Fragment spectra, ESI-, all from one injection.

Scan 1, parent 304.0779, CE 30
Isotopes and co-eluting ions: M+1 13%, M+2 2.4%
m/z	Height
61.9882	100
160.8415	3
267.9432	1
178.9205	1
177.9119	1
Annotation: Formula only (level 4): ion C10H14N3O8-; adduct uncertain. RT = 1.7 min

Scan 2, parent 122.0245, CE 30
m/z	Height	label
122.0243	100	precursor
94.0294	12	C5H4NO- loss of CO
78.0347	5	C5H4N- loss of CO2
95.0135	3	C5H3O2- loss of HCN
41.0058	2
Annotation: Ion C6H4NO2-, likely [M-H]- of C6H5NO2; structure open. Confidence 0.99. RT = 1.7 min.
Structure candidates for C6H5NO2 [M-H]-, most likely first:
- O=C1C=CC(=NO)C=C1, p=19%
- 2-hydroxy-4-iminocyclohexa-2,5-dien-1-one, N=C1C=CC(=O)C(O)=C1, p=9%
- nicotinic acid, O=C(O)c1cccnc1, p=6%
- 5-iminocyclohex-2-ene-1,4-dione, N=C1CC(=O)C=CC1=O, p=3%
- other, p=63%

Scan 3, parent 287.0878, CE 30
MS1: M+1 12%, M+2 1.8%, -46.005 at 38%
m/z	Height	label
241.0823	100	C10H13N2O5- loss of CH2O2
151.0509	7	C7H7N2O2-
125.0354	3
242.0871	1
Annotation: The ion is C11H15N2O7-. Likely class: Pyrimidine nucleosides. Confidence 1.00. RT = 1.6 min

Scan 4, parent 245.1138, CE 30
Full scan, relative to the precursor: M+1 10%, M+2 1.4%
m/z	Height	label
128.0350	100	C5H6NO3-
116.0714	51	C5H10NO2-
209.0927	15	C10H13N2O3- loss of 2 H2O
227.1032	13	C10H15N2O4- loss of H2O
183.1134	10	C9H15N2O2- loss of CH2O3
245.1138	9	precursor
165.1027	2
201.1244	1
129.0382	1
Annotation: The ion is C10H17N2O5-. Likely class: Carboxylic acids and derivatives. Confidence 1.00. RT = 1.6 min

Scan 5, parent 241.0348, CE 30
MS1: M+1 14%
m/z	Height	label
138.0317	100	C7H6O3-•
153.0551	97	C8H9O3- loss of C2O4
178.9198	32
149.9133	23
77.0395	20	C6H5-
137.0242	20	C7H5O3-
89.9404	15
125.8736	14
Annotation: Ion C10H9O7-, likely [M-H]- of C10H10O7; structure open. Confidence 0.96. RT = 1.5 min

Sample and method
Organism: Mus musculus
Instrument: Thermo Orbitrap Exploris 120
Preparation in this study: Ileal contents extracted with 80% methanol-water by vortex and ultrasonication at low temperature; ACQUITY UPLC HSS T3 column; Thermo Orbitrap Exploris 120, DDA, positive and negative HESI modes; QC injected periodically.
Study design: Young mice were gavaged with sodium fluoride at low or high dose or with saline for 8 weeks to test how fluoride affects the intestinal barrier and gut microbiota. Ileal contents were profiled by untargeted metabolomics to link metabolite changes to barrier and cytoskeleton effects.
Run details: strain: C57BL/6J; treatment: sodium fluoride (gavage); extract: 80% methanol-water; time: 8 weeks; dose: 24 mg/kg; material: ileal contents
Title: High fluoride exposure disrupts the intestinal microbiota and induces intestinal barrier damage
